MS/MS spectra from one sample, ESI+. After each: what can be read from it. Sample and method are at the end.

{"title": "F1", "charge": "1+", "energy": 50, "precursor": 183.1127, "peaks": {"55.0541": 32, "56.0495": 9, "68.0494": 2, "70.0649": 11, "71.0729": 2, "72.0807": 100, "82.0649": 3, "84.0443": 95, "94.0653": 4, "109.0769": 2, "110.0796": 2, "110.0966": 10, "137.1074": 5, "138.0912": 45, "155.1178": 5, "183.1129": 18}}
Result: Ion formula C9H15N2O2+; adduct and structure open. Class: Carboxylic acids and derivatives. May be an in-source fragment. RT = 572 s.
Peak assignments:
m/z 183.1129 precursor
m/z 155.1178 C8H15N2O+ (CO lost)
m/z 138.0912 C8H12NO+ (CH3NO lost)
m/z 137.1074 C8H13N2+ (CH2O2 lost)
m/z 110.0966 C7H12N+ (C2H3NO2 lost)
m/z 84.0443 C4H6NO+ (C5H9NO lost)
m/z 72.0807 C4H10N+ (C5H5NO2 lost)
m/z 70.0649 C4H8N+ (C5H7NO2 lost)
m/z 56.0495 C3H6N+ (C6H9NO2 lost)
m/z 55.0541 C4H7+ (C5H8N2O2 lost)

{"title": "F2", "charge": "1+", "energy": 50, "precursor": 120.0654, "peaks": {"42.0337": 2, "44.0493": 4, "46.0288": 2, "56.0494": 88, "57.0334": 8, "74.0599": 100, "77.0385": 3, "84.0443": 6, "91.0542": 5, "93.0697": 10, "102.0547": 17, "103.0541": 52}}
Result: Putatively threonine (C4H9NO3, [M+H]+): CC(O)C(N)C(=O)O Could also be Homoserine (NC(CCO)C(=O)O). Class: Carboxylic acids and derivatives. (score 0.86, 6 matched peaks). RT = 573 s.
Peak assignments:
m/z 102.0547 C4H8NO2+ (H2O lost)
m/z 84.0443 C4H6NO+ (2 H2O lost)
m/z 74.0599 C3H8NO+ (CH2O2 lost)
m/z 57.0334 C3H5O+ (CH5NO2 lost)
m/z 56.0494 C3H6N+ (CH2O2 + H2O lost)
m/z 46.0288 CH4NO+ (C3H6O2 lost)

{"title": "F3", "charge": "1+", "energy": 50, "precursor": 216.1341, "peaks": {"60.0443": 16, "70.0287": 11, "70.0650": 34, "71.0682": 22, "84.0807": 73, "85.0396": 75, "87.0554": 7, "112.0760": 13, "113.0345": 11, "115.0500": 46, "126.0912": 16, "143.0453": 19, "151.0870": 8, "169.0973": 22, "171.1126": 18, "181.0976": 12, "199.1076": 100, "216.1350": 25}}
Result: Ion formula C9H18N3O3+; adduct and structure open. Class: Carboxylic acids and derivatives. RT = 573 s.
Peak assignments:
m/z 216.1350 precursor
m/z 199.1076 C9H15N2O3+ (NH3 lost)
m/z 181.0976 C9H13N2O2+ (H2O + NH3 lost)
m/z 171.1126 C8H15N2O2+ (CH3NO lost)
m/z 169.0973 C8H13N2O2+ (CH5NO lost)
m/z 151.0870 C8H11N2O+ (CH7NO2 lost)
m/z 143.0453 C5H7N2O3+ (C4H11N lost)
m/z 126.0912 C7H12NO+ (C2H6N2O2 lost)
m/z 115.0500 C4H7N2O2+ (C5H11NO lost)
m/z 113.0345 C4H5N2O2+ (C5H13NO lost)
m/z 112.0760 C6H10NO+ (C3H8N2O2 lost)
m/z 87.0554 C3H7N2O+ (C6H11NO2 lost)
m/z 85.0396 C3H5N2O+ (C6H13NO2 lost)
m/z 84.0807 C5H10N+ (C4H8N2O3 lost)
m/z 70.0650 C4H8N+ (C5H10N2O3 lost)
m/z 70.0287 C3H4NO+ (C6H14N2O2 lost)
m/z 60.0443 C2H6NO+ (C7H12N2O2 lost)

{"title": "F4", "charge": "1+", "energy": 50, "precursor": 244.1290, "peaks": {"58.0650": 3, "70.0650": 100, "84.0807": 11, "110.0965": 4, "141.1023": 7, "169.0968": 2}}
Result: Ion formula C10H18N3O4+; adduct and structure open. RT = 573 s.
Peak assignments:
m/z 141.1023 C7H13N2O+ (C3H5NO3 lost)
m/z 84.0807 C5H10N+ (C5H8N2O4 lost)
m/z 70.0650 C4H8N+ (C6H10N2O4 lost)

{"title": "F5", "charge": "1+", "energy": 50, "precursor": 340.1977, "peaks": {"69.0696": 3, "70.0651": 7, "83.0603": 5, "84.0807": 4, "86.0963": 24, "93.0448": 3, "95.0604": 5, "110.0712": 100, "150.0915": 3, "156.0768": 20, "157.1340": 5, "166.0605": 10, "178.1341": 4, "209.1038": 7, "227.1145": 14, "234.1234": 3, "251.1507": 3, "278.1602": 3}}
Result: C15H26N5O4+; most likely C15H25N5O4 as [M+H]+. No structure assigned. Class: Polypeptides. RT = 573 s.
Peak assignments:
m/z 227.1145 C9H15N4O3+ (C6H11NO lost)
m/z 209.1038 C9H13N4O2+ (C6H13NO2 lost)
m/z 178.1341 C10H16N3+ (C5H10N2O4 lost)
m/z 166.0605 C7H8N3O2+ (C8H18N2O2 lost)
m/z 157.1340 C8H17N2O+ (C7H9N3O3 lost)
m/z 156.0768 C6H10N3O2+ (C9H16N2O2 lost)
m/z 110.0712 C5H8N3+
m/z 95.0604 C5H7N2+
m/z 86.0963 C5H12N+
m/z 83.0603 C4H7N2+
m/z 70.0651 C4H8N+
Possible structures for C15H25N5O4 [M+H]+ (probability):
CCC(C)C(N)C(=O)NC(Cc1cnc[nH]1)C(=O)NC(C)C(=O)O 46%
CC(C)CC(N)C(=O)NC(Cc1cnc[nH]1)C(=O)NC(C)C(=O)O 4%
something else 50%

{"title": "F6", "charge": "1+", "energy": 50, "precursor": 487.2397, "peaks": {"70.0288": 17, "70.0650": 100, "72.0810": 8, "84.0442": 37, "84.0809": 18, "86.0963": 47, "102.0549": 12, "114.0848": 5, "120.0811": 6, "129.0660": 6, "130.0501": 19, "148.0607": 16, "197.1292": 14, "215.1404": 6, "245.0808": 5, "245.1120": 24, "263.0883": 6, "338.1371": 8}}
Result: C21H35N4O9+; most likely C21H34N4O9 as [M+H]+. No structure assigned. Class: Polypeptides. RT = 573 s.
Peak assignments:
m/z 245.1120 C10H17N2O5+
m/z 245.0808 C14H13O4+
m/z 197.1292 C10H17N2O2+
m/z 148.0607 C5H10NO4+
m/z 130.0501 C5H8NO3+
m/z 129.0660 C5H9N2O2+
m/z 120.0811 C8H10N+
m/z 102.0549 C4H8NO2+
m/z 86.0963 C5H12N+
m/z 84.0809 C5H10N+
m/z 84.0442 C4H6NO+
m/z 72.0810 C4H10N+
m/z 70.0650 C4H8N+
m/z 70.0288 C3H4NO+

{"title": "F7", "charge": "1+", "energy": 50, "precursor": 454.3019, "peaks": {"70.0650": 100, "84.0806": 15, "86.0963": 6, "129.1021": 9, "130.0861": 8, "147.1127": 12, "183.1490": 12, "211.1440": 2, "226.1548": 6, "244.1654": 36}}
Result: Ion formula C22H40N5O5+; adduct and structure open. Class: Polypeptides. RT = 574 s.
Peak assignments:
m/z 244.1654 C11H22N3O3+
m/z 226.1548 C11H20N3O2+
m/z 183.1490 C10H19N2O+
m/z 147.1127 C6H15N2O2+
m/z 130.0861 C6H12NO2+
m/z 129.1021 C6H13N2O+
m/z 86.0963 C5H12N+
m/z 84.0806 C5H10N+
m/z 70.0650 C4H8N+

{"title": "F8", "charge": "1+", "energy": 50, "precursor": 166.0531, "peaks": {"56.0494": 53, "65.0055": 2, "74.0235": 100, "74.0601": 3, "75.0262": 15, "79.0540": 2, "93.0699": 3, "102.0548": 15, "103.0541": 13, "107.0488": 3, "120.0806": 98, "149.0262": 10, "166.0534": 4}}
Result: Ion formula C5H12NO3S+; adduct and structure open. Class: Carboxylic acids and derivatives. May be an in-source fragment. RT = 574 s.
Peak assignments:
m/z 166.0534 precursor
m/z 149.0262 C5H9O3S+ (NH3 lost)
m/z 102.0548 C4H8NO2+ (CH4OS lost)
m/z 74.0235 C2H4NO2+ (C3H8OS lost)
m/z 56.0494 C3H6N+ (C2H6O3S lost)

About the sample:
MS platform: Thermo Orbitrap Exploris 240
Run type: pooled QC
Sample: material: Bacterial cells
Project: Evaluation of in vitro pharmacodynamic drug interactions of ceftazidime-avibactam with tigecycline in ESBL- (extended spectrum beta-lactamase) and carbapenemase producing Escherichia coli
